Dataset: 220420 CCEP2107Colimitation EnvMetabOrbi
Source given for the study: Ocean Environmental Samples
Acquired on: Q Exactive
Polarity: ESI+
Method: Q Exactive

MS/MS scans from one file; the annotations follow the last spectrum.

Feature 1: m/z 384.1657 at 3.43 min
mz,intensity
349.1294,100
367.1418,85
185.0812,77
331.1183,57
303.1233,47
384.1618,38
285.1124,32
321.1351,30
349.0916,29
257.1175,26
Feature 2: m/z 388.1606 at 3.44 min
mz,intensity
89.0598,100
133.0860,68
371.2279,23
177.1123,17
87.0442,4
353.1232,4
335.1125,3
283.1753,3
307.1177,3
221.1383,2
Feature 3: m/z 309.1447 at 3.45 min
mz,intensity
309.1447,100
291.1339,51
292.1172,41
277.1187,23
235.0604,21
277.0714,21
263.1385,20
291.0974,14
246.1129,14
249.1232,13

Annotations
1 (384.1657): Likely formula C18H22O8 ([M+NH4]+, ion C18H26NO8+).
Fragment ions: 185.0812 C9H13O4+; 257.1175 C16H17O3+; 285.1124 C17H17O4+ (loss of CH9NO4); 303.1233 C17H19O5+ (loss of CH7NO3); 331.1183 C18H19O6+ (loss of 2 H2O + NH3); 349.1294 C18H21O7+ (loss of H2O + NH3); 384.1618 C18H26NO8+ precursor
2 (388.1606): Likely formula C17H22O9 ([M+NH4]+, ion C17H26NO9+).
Fragment ions: 87.0442 C4H7O2+; 89.0598 C4H9O2+; 133.0860 C6H13O3+; 177.1123 C8H17O4+
3 (309.1447): Ion formula C15H21N2O5+; adduct and structure open.
Fragment ions: 235.0604 C12H11O5+ (loss of C3H10N2); 246.1129 C14H16NO3+ (loss of CH5NO2); 249.1232 C13H17N2O3+ (loss of C2H4O2); 263.1385 C14H19N2O3+ (loss of CH2O2); 277.1187 C14H17N2O4+ (loss of CH4O); 291.1339 C15H19N2O4+ (loss of H2O); 309.1447 C15H21N2O5+ precursor
